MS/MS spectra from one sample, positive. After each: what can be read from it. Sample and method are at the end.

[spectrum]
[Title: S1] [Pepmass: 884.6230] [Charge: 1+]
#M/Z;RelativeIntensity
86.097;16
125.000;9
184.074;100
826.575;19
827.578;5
Fragments are those of a phosphatidylcholine. Mass fits PC 44:9, C52H86NO8P, as [M+H]+. tR 12.2 min.
Peak assignments: 86.097 C5H12N+; 125.000 C2H6O4P+; 826.575 C49H81NO7P+ (loss of C3H6O)

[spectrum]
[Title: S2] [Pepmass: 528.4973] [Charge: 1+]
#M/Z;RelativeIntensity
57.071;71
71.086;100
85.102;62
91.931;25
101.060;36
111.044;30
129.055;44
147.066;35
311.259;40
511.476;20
C32H66NO4+; most likely C32H62O4 as [M+NH4]+. No structure assigned. Likely class: Fatty Acyls. tR 12.2 min.
Ranked candidates for C32H62O4 [M+NH4]+: bis(11-methyldodecyl) hexanedioate, CC(C)CCCCCCCCCCOC(=O)CCCCC(=O)OCCCCCCCCCCC(C)C 23%; ditridecyl hexanedioate, CCCCCCCCCCCCCOC(=O)CCCCC(=O)OCCCCCCCCCCCCC 6%; bis(3-butylnonyl) hexanedioate, CCCCCCC(CCCC)CCOC(=O)CCCCC(=O)OCCC(CCCC)CCCCCC 5%; other 66%
Peak assignments: 57.071 C4H9+; 71.086 C5H11+; 85.102 C6H13+; 101.060 C5H9O2+; 111.044 C6H7O2+; 129.055 C6H9O3+; 147.066 C6H11O4+; 511.476 C32H63O4+ (loss of NH3)

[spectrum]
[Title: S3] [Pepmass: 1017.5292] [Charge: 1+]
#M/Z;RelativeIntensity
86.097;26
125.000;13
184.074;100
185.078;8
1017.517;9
Not annotated. tR 12.1 min.

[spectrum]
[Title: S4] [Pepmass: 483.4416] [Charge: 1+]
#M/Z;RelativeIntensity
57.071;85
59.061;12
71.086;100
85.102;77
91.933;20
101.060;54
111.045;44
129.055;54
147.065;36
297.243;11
C30H59O4+; most likely C30H58O4 as [M+H]+. No structure assigned. tR 11.9 min.
Ranked candidates for C30H58O4 [M+H]+: bis(10-methylundecyl) hexanedioate, CC(C)CCCCCCCCCOC(=O)CCCCC(=O)OCCCCCCCCCC(C)C 24%; didodecyl hexanedioate, CCCCCCCCCCCCOC(=O)CCCCC(=O)OCCCCCCCCCCCC 9%; bis(2-ethyldecyl) hexanedioate, CCCCCCCCC(CC)COC(=O)CCCCC(=O)OCC(CC)CCCCCCCC 5%; bis(2-butyloctyl) hexanedioate, CCCCCCC(CCCC)COC(=O)CCCCC(=O)OCC(CCCC)CCCCCC 4%; other 58%
Peak assignments: 57.071 C4H9+; 71.086 C5H11+; 85.102 C6H13+; 101.060 C5H9O2+; 111.045 C6H7O2+; 129.055 C6H9O3+; 297.243 C18H33O3+

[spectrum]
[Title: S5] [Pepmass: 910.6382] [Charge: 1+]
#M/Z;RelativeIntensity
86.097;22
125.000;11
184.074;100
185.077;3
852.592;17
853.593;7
Fragments are those of a phosphatidylcholine. Mass fits PC 46:10, C54H88NO8P, as [M+H]+. Sum composition; the individual chains are not resolved. tR 12.4 min.
Peak assignments: 86.097 C5H12N+; 125.000 C2H6O4P+; 852.592 C51H83NO7P+ (loss of C3H6O)

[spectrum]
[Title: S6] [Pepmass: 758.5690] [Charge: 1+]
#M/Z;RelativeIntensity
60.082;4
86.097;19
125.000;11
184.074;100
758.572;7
PC 34:2, C42H80NO8P, [M+H]+; phosphatidylcholine by its class-specific fragments. tR 12.5 min.
Peak assignments: 60.082 C3H10N+; 86.097 C5H12N+; 125.000 C2H6O4P+; 758.572 C42H81NO8P+ precursor

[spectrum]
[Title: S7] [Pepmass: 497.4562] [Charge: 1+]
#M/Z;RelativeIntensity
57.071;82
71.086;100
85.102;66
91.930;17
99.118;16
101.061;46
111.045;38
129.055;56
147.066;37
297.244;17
Ion formula C31H61O4+; adduct and structure open. tR 12.2 min.
Peak assignments: 57.071 C4H9+; 71.086 C5H11+; 85.102 C6H13+; 99.118 C7H15+; 101.061 C5H9O2+; 111.045 C6H7O2+; 129.055 C6H9O3+; 147.066 C6H11O4+; 297.244 C18H33O3+

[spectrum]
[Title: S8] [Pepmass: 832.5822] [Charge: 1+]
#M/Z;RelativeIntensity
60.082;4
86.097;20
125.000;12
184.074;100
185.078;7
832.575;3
phosphatidylcholine; PC 40:7; C48H82NO8P; [M+H]+. tR 12.0 min.
Peak assignments: 60.082 C3H10N+; 86.097 C5H12N+; 125.000 C2H6O4P+

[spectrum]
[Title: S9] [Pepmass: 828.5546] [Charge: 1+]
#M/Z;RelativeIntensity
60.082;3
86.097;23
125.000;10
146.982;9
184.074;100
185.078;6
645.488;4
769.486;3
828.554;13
Ion formula C46H80NNaO8P+; adduct and structure open. Likely class: Glycerophospholipids. Another ion of the same compound would help confirm this. tR 12.1 min.
Peak assignments: 86.097 C5H12N+; 146.982 C2H5NaO4P+; 828.554 C46H80NNaO8P+ precursor

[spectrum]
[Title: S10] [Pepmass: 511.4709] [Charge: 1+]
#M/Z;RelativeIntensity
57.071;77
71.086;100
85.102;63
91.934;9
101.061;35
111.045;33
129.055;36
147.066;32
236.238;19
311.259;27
Ion formula C32H63O4+; adduct and structure open. tR 12.3 min.
Peak assignments: 57.071 C4H9+; 71.086 C5H11+; 85.102 C6H13+; 101.061 C5H9O2+; 111.045 C6H7O2+; 129.055 C6H9O3+; 147.066 C6H11O4+; 311.259 C19H35O3+

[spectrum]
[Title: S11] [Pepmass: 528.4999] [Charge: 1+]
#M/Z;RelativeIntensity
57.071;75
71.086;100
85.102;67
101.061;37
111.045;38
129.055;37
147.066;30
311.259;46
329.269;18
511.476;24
C32H66NO4+; most likely C32H62O4 as [M+NH4]+. No structure assigned. tR 12.5 min.
Ranked candidates for C32H62O4 [M+NH4]+: bis(11-methyldodecyl) hexanedioate, CC(C)CCCCCCCCCCOC(=O)CCCCC(=O)OCCCCCCCCCCC(C)C 23%; ditridecyl hexanedioate, CCCCCCCCCCCCCOC(=O)CCCCC(=O)OCCCCCCCCCCCCC 6%; bis(3-butylnonyl) hexanedioate, CCCCCCC(CCCC)CCOC(=O)CCCCC(=O)OCCC(CCCC)CCCCCC 5%; other 66%
Peak assignments: 57.071 C4H9+; 71.086 C5H11+; 85.102 C6H13+; 101.061 C5H9O2+; 111.045 C6H7O2+; 129.055 C6H9O3+; 147.066 C6H11O4+; 329.269 C19H37O4+; 511.476 C32H63O4+ (loss of NH3)

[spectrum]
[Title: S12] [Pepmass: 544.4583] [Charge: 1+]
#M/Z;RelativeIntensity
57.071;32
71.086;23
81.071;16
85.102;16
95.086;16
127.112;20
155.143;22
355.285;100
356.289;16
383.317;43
C31H62NO6+; most likely C31H58O6 as [M+NH4]+. No structure assigned. tR 12.4 min.
Peak assignments: 57.071 C4H9+; 71.086 C5H11+; 81.071 C6H9+; 85.102 C6H13+; 95.086 C7H11+; 127.112 C8H15O+; 155.143 C10H19O+; 355.285 C21H39O4+; 383.317 C23H43O4+

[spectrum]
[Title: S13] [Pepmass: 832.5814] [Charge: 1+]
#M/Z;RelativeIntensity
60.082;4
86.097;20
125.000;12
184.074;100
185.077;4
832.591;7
Lipid PC 40:7 (C48H82NO8P, [M+H]+); chains and positions are not fixed. tR 12.2 min.
Peak assignments: 86.097 C5H12N+; 125.000 C2H6O4P+; 832.591 C48H83NO8P+ precursor

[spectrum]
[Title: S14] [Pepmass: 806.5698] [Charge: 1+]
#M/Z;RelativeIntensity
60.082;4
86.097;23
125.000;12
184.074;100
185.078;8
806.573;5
PC 38:6, C46H80NO8P, [M+H]+; phosphatidylcholine by its class-specific fragments. tR 12.1 min.
Peak assignments: 60.082 C3H10N+; 86.097 C5H12N+; 125.000 C2H6O4P+; 806.573 C46H81NO8P+ precursor

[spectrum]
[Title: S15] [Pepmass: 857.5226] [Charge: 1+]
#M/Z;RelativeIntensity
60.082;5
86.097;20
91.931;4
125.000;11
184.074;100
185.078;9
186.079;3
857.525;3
Not annotated. tR 12.0 min.

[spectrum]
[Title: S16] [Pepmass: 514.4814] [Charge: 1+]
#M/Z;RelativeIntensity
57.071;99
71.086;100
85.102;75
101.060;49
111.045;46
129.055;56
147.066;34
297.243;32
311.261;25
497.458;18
C31H64NO4+; most likely C31H60O4 as [M+NH4]+. No structure assigned. Likely class: Fatty Acyls. tR 12.2 min.
Ranked candidates for C31H60O4 [M+NH4]+: 1-O-dodecyl 6-O-tridecyl hexanedioate, CCCCCCCCCCCCCOC(=O)CCCCC(=O)OCCCCCCCCCCCC 11%; CC(C)CCCCCCCCCCOC(=O)CCCCC(=O)OCCCCCCCCCC(C)C (in silico) 4%; other 85%
Peak assignments: 57.071 C4H9+; 71.086 C5H11+; 85.102 C6H13+; 101.060 C5H9O2+; 111.045 C6H7O2+; 129.055 C6H9O3+; 147.066 C6H11O4+; 497.458 C31H61O4+ (loss of NH3)

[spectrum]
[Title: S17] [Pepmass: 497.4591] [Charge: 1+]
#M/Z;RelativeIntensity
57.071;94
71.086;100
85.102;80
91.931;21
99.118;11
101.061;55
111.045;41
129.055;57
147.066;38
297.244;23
Ion formula C31H61O4+; adduct and structure open. tR 12.4 min.
Peak assignments: 57.071 C4H9+; 71.086 C5H11+; 85.102 C6H13+; 99.118 C7H15+; 101.061 C5H9O2+; 111.045 C6H7O2+; 129.055 C6H9O3+; 147.066 C6H11O4+; 297.244 C18H33O3+

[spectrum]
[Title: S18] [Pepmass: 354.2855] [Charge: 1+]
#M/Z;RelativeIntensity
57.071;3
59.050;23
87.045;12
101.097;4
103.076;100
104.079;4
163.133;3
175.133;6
C17H40NO6+; most likely C17H36O6 as [M+NH4]+. No structure assigned. tR 12.4 min.
Ranked candidates for C17H36O6 [M+NH4]+: CCCCOCCOCCOCOCCOCCOCCCC 42%; other 58%
Peak assignments: 59.050 C3H7O+; 87.045 C4H7O2+; 103.076 C5H11O2+; 175.133 C9H19O3+

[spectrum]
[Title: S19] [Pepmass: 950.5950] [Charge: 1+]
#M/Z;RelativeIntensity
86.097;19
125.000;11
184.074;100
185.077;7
Unassigned. tR 12.2 min.

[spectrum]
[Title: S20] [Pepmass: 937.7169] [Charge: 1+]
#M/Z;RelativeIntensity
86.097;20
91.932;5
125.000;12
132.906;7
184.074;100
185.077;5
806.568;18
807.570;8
Unassigned. tR 12.0 min.

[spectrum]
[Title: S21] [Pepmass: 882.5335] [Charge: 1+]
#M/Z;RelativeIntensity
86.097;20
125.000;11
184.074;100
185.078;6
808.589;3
Unknown. tR 12.4 min.

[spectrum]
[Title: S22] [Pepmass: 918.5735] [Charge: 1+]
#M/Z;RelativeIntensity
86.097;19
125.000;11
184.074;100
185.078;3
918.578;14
No confident match or formula. tR 12.0 min.

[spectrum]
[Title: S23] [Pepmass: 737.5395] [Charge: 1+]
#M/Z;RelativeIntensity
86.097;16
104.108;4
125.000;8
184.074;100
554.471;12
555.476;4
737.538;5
No annotation. tR 12.5 min.

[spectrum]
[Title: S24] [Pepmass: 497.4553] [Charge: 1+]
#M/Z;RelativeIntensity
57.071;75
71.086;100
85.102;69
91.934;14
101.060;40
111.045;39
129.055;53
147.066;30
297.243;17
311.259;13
Ion formula C31H61O4+; adduct and structure open. tR 12.5 min.
Peak assignments: 57.071 C4H9+; 71.086 C5H11+; 85.102 C6H13+; 101.060 C5H9O2+; 111.045 C6H7O2+; 129.055 C6H9O3+; 147.066 C6H11O4+; 297.243 C18H33O3+; 311.259 C19H35O3+

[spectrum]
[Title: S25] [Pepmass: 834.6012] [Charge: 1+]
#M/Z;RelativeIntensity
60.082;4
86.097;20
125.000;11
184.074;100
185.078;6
Level 3: PC 40:6 | C48H84NO8P | [M+H]+. tR 12.5 min.
Peak assignments: 86.097 C5H12N+; 125.000 C2H6O4P+

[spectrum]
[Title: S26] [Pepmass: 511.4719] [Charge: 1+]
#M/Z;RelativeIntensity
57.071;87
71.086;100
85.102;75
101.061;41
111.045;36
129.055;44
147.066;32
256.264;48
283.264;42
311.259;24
Ion formula C32H63O4+; adduct and structure open. tR 12.2 min.
Peak assignments: 57.071 C4H9+; 71.086 C5H11+; 85.102 C6H13+; 101.061 C5H9O2+; 111.045 C6H7O2+; 129.055 C6H9O3+; 147.066 C6H11O4+; 283.264 C18H35O2+; 311.259 C19H35O3+

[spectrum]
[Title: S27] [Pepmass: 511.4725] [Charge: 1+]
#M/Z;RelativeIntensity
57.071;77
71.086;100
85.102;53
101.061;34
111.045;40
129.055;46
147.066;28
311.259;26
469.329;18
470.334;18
Ion formula C32H63O4+; adduct and structure open. tR 11.9 min.
Peak assignments: 57.071 C4H9+; 71.086 C5H11+; 85.102 C6H13+; 101.061 C5H9O2+; 111.045 C6H7O2+; 129.055 C6H9O3+; 147.066 C6H11O4+; 311.259 C19H35O3+

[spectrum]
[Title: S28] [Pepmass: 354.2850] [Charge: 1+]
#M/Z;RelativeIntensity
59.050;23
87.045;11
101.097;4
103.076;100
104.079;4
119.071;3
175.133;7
C17H40NO6+; most likely C17H36O6 as [M+NH4]+. No structure assigned. tR 11.9 min.
Ranked candidates for C17H36O6 [M+NH4]+: CCCCOCCOCCOCOCCOCCOCCCC 42%; other 58%
Peak assignments: 59.050 C3H7O+; 87.045 C4H7O2+; 103.076 C5H11O2+; 175.133 C9H19O3+

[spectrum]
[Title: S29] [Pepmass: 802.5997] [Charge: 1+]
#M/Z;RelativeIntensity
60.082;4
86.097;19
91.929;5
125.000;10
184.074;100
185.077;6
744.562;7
Lipid PC 36:2;O (C44H84NO9P, [M+H]+); chains and positions are not fixed. tR 12.2 min.
Peak assignments: 60.082 C3H10N+; 86.097 C5H12N+; 125.000 C2H6O4P+; 744.562 C41H79NO8P+ (loss of C3H6O)

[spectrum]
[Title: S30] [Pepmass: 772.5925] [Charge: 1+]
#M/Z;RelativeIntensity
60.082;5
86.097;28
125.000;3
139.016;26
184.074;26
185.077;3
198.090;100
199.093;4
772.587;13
Ion formula C43H83NO8P+; adduct and structure open. tR 12.4 min.
Ranked candidates for C43H83NO8P [M]+: CCCCCC=CCC=CCCCCCCCC(=O)OC(COC(=O)CCCCCCCCCCCCCCC)COP(=O)(OC)OCC[N+](C)(C)C (in silico) 16%; other 84%
Peak assignments: 60.082 C3H10N+; 86.097 C5H12N+; 139.016 C3H8O4P+; 198.090 C6H17NO4P+; 772.587 C43H83NO8P+ precursor

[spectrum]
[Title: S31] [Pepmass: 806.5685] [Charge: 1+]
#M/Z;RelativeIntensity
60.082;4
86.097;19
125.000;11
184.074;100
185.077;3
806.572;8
phosphatidylcholine; PC 38:6; C46H80NO8P; [M+H]+. tR 12.2 min.
Peak assignments: 86.097 C5H12N+; 125.000 C2H6O4P+; 806.572 C46H81NO8P+ precursor

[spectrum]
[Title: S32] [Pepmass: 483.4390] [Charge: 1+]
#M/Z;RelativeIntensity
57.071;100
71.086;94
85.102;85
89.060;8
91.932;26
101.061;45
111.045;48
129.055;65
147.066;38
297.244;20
C30H59O4+; most likely C30H58O4 as [M+H]+. No structure assigned. tR 12.2 min.
Ranked candidates for C30H58O4 [M+H]+: bis(10-methylundecyl) hexanedioate, CC(C)CCCCCCCCCOC(=O)CCCCC(=O)OCCCCCCCCCC(C)C 24%; didodecyl hexanedioate, CCCCCCCCCCCCOC(=O)CCCCC(=O)OCCCCCCCCCCCC 9%; bis(2-ethyldecyl) hexanedioate, CCCCCCCCC(CC)COC(=O)CCCCC(=O)OCC(CC)CCCCCCCC 5%; bis(2-butyloctyl) hexanedioate, CCCCCCC(CCCC)COC(=O)CCCCC(=O)OCC(CCCC)CCCCCC 4%; other 58%
Peak assignments: 57.071 C4H9+; 71.086 C5H11+; 85.102 C6H13+; 101.061 C5H9O2+; 111.045 C6H7O2+; 129.055 C6H9O3+; 147.066 C6H11O4+; 297.244 C18H33O3+

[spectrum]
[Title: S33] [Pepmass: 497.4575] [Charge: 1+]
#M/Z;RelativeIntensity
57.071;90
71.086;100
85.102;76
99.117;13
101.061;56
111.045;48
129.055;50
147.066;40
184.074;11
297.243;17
Ion formula C31H61O4+; adduct and structure open. tR 12.0 min.
Peak assignments: 57.071 C4H9+; 71.086 C5H11+; 85.102 C6H13+; 99.117 C7H15+; 101.061 C5H9O2+; 111.045 C6H7O2+; 129.055 C6H9O3+; 147.066 C6H11O4+; 297.243 C18H33O3+

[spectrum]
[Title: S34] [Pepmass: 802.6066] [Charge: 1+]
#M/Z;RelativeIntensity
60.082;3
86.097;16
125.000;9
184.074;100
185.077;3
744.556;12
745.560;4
Not annotated. tR 11.9 min.

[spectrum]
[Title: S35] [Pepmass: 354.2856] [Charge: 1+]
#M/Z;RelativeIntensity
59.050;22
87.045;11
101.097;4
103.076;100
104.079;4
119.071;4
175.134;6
C17H40NO6+; most likely C17H36O6 as [M+NH4]+. No structure assigned. tR 12.2 min.
Ranked candidates for C17H36O6 [M+NH4]+: CCCCOCCOCCOCOCCOCCOCCCC 42%; other 58%
Peak assignments: 59.050 C3H7O+; 87.045 C4H7O2+; 103.076 C5H11O2+; 175.134 C9H19O3+

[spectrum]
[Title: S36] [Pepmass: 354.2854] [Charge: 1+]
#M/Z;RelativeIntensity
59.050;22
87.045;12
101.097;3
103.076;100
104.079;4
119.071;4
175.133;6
C17H40NO6+; most likely C17H36O6 as [M+NH4]+. No structure assigned. Likely class: Organooxygen compounds. tR 12.1 min.
Ranked candidates for C17H36O6 [M+NH4]+: CCCCOCCOCCOCOCCOCCOCCCC 42%; other 58%
Peak assignments: 59.050 C3H7O+; 87.045 C4H7O2+; 103.076 C5H11O2+; 175.133 C9H19O3+

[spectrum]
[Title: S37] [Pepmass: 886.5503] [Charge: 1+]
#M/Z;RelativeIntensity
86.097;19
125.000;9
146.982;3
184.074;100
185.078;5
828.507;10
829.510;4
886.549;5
Unassigned. tR 12.0 min.

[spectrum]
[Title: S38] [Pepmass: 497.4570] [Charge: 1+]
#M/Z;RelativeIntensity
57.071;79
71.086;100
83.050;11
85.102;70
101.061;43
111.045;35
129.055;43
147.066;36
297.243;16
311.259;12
Ion formula C31H61O4+; adduct and structure open. tR 11.9 min.
Peak assignments: 57.071 C4H9+; 71.086 C5H11+; 83.050 C5H7O+; 85.102 C6H13+; 101.061 C5H9O2+; 111.045 C6H7O2+; 129.055 C6H9O3+; 147.066 C6H11O4+; 297.243 C18H33O3+; 311.259 C19H35O3+

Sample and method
Sample origin: Homo sapiens
Acquired on: Q-Exactive
Preparation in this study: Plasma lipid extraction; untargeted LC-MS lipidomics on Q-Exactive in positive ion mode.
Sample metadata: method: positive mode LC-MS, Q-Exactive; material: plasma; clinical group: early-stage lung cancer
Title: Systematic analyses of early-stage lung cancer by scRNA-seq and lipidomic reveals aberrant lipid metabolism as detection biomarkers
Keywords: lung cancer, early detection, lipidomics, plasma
